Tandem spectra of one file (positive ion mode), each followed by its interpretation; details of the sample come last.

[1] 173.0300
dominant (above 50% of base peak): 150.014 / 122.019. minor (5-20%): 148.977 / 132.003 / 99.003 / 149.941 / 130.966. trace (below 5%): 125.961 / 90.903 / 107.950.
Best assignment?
Unknown. Observed at 3.8 min.

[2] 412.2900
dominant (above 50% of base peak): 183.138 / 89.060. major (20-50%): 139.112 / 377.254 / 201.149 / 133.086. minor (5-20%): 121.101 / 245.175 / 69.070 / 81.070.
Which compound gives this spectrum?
C19H42NO8+; most likely C19H38O8 as [M+NH4]+. No structure assigned. Observed at 4.0 min.

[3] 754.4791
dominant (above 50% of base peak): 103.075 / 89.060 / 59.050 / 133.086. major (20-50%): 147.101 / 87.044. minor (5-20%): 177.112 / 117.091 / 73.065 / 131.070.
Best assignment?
C33H72NO17+; most likely C33H68O17 as [M+NH4]+. No structure assigned. Observed at 3.5 min.
Candidates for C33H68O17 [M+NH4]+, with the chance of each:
- COCCOCCOCCOCCOCCOCCOCCOCCOCCOCCOCCOCCOCCOCCOCCOCCO 49%
- OCCCOCCOCCOCCOCCOCCOCCOCCOCCOCCOCCOCCOCCOCCOCCOCCO 6%
- something else 45%

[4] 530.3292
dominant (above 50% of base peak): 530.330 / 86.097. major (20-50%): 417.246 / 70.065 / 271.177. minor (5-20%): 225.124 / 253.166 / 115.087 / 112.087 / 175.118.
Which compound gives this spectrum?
C23H44N7O7+; most likely C23H43N7O7 as [M+H]+. No structure assigned. Observed at 3.1 min.

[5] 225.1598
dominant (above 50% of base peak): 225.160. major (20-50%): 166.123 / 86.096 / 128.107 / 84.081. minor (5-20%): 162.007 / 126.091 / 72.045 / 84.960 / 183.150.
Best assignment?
Ion formula C12H21N2O2+; adduct and structure open. Observed at 3.0 min.

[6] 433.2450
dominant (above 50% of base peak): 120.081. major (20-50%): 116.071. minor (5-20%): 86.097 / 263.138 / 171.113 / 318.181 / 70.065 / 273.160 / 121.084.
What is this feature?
C22H33N4O5+; most likely C22H32N4O5 as [M+H]+. No structure assigned. Observed at 3.1 min.
Candidates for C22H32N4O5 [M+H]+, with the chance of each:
- CC(N)C(=O)NC(C(=O)NC(Cc1ccccc1)C(=O)N1CCCC1C(=O)O)C(C)C (in silico) 14%
- something else 86%

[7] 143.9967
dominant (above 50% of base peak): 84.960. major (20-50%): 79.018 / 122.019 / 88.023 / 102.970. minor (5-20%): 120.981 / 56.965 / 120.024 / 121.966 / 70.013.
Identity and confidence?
Unknown. Observed at 3.2 min.

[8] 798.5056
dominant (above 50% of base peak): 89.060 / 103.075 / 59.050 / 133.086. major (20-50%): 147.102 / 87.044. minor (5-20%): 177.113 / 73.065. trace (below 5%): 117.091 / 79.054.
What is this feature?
C35H76NO18+; most likely C35H72O18 as [M+NH4]+. No structure assigned. Observed at 3.6 min.
Candidates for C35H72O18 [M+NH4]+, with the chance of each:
- COCCOCCOCCOCCOCCOCCOCCOCCOCCOCCOCCOCCOCCOCCOCCOCCOCCO 45%
- COCCOCCOCCOCCOCC(COCCOCCOCCOCCOC)(COCCOCCOCCOCCOC)COCC(O)CO 4%
- something else 51%

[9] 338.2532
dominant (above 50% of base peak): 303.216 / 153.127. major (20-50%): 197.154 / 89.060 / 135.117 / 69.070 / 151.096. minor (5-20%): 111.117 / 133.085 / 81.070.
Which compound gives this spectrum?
C16H36NO6+; most likely C16H32O6 as [M+NH4]+. No structure assigned. Observed at 4.1 min.

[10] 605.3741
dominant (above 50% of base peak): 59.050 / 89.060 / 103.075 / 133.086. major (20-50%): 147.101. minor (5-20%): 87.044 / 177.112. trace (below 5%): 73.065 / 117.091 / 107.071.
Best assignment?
Ion formula C27H57O14+; adduct and structure open. This ion alone may not settle the call. Observed at 3.3 min.

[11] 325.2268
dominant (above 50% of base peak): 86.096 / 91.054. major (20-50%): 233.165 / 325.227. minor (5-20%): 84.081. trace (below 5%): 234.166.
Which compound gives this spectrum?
Denatonium, CC[N+](CC)(CC(=O)Nc1c(C)cccc1C)Cc1ccccc1; C21H29N2O, [M]+. No standard was run. Observed at 4.0 min.
Candidates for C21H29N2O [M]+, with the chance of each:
- Denatonium, CC[N+](CC)(CC(=O)Nc1c(C)cccc1C)Cc1ccccc1 90%
- something else 10%

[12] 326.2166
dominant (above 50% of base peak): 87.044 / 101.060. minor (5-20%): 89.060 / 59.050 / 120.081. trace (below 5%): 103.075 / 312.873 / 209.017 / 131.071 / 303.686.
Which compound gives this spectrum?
C14H32NO7+; most likely C14H28O7 as [M+NH4]+. No structure assigned. Observed at 3.1 min.
Candidates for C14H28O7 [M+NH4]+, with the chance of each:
- CCOCCOCCOCCOCCOCCOC(C)=O 10%
- something else 90%

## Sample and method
Sample origin: Homo sapiens
MS platform: Q Exactive
Study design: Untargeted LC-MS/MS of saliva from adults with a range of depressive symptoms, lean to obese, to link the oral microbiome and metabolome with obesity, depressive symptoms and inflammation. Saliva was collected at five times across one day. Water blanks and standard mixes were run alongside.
Extract: 80% methanol
Material: saliva
Time: 12:00 h
Project: SEED - Saliva Dataset
Tags: saliva, human, SEED
Accession: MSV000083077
